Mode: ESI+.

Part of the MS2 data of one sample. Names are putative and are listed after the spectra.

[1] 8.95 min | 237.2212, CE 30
data = [(57.0706, 6, "C4H9+"), (69.0341, 41, "C4H5O+"), (69.0704, 8, "C5H9+"), (83.0861, 9, "C6H11+"), (97.0653, 12, "C6H9O+"), (107.0859, 5, "C8H11+"), (111.0807, 12, "C7H11O+"), (125.0962, 11, "C8H13O+"), (167.1427, 11, "C11H19O+ (loss of C5H10)"), (237.2211, 100, "C16H29O+ (precursor)")]
[2] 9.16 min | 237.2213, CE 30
data = [(69.0342, 4, "C4H5O+"), (69.0706, 3, "C5H9+"), (81.0705, 4, "C6H9+"), (83.0861, 3, "C6H11+"), (93.0704, 5, "C7H9+"), (95.0860, 4, "C7H11+"), (97.0653, 7, "C6H9O+"), (107.0860, 3, "C8H11+"), (111.0808, 46, "C7H11O+"), (237.2212, 100, "C16H29O+ (precursor)")]
[3] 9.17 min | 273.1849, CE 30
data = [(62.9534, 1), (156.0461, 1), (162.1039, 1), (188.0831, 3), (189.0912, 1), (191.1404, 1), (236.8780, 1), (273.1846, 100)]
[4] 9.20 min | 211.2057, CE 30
data = [(55.0549, 4, "C4H7+"), (67.0548, 15, "C5H7+"), (71.0498, 63, "C4H7O+"), (71.0860, 4, "C5H11+"), (83.0860, 6, "C6H11+"), (85.0653, 100, "C5H9O+"), (95.0859, 7, "C7H11+"), (99.0808, 4), (109.1015, 6, "C8H13+"), (211.2057, 6)]
[5] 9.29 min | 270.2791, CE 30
data = [(57.0706, 15, "C4H9+"), (68.9572, 3), (71.0863, 23, "C5H11+"), (75.8783, 2), (85.9179, 2), (158.1540, 28, "C9H20NO+"), (165.9550, 2), (184.8891, 4), (226.0849, 2), (270.2791, 100, "C17H36NO+ (precursor)")]
[6] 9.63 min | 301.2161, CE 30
data = [(163.0753, 14, "C10H11O2+"), (175.0755, 7, "C11H11O2+"), (191.1067, 17, "C12H15O2+"), (203.1064, 9, "C13H15O2+ (loss of C7H14)"), (205.1223, 100, "C13H17O2+ (loss of C7H12)"), (217.1223, 91, "C14H17O2+ (loss of C6H12)"), (219.1382, 6, "C14H19O2+ (loss of C6H10)"), (231.1379, 10, "C15H19O2+ (loss of C5H10)"), (245.1535, 33, "C16H21O2+ (loss of C4H8)"), (301.2161, 52, "C20H29O2+ (precursor)")]
[7] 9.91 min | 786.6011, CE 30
data = [(56.0013, 3), (86.0970, 12, "C5H12N+"), (110.1220, 3), (124.9997, 3), (184.0734, 100, "C5H15NO4P+"), (209.1991, 3), (209.2088, 5), (598.0784, 3), (628.2877, 3), (786.5977, 15, "C44H85NO8P+ (precursor)")]
[8] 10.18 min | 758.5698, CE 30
data = [(67.0550, 7, "C5H7+"), (67.0584, 6), (69.0706, 12, "C5H9+"), (81.0704, 6, "C6H9+"), (83.0862, 11, "C6H11+"), (93.0704, 7, "C7H9+"), (95.0860, 13, "C7H11+"), (303.3405, 6), (603.5351, 100, "C39H71O4+"), (758.5656, 7, "C42H81NO8P+ (precursor)")]

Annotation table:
1 (237.2212): The ion is C16H29O+.
2 (237.2213): The ion is C16H29O+. (p = 1.00)
3 (273.1849): Unassigned.
4 (211.2057): The ion is C14H27O+. (p = 1.00)
5 (270.2791): C17H36NO+; most likely C17H35NO as [M+H]+. No structure assigned. (p = 0.96).
Chance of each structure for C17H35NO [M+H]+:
  N,N-bis(2-ethylhexyl)formamide, CCCCC(CC)CN(C=O)CC(CC)CCCC (0.28)
  N,N-dioctylformamide, CCCCCCCCN(C=O)CCCCCCCC (0.06)
  N-octylnonanamide, CCCCCCCCNC(=O)CCCCCCCC (0.04)
  other (0.62)
6 (301.2161): The ion is C20H29O2+.
Chance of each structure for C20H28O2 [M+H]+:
  Sugiol, CC(C)c1cc2c(cc1O)C1(C)CCCC(C)(C)C1CC2=O (0.06)
  CC(C)c1cc2c3c(c1O)OC1CCC(C)(C)C(CC2)C31C (0.04)
  other (0.90)
7 (786.6011): Level 3: PC 36:2 | C44H84NO8P | [M+H]+. Sum composition; the individual chains are not resolved.
8 (758.5698): The ion is C42H81NO8P+. Class: Glycerophospholipids.
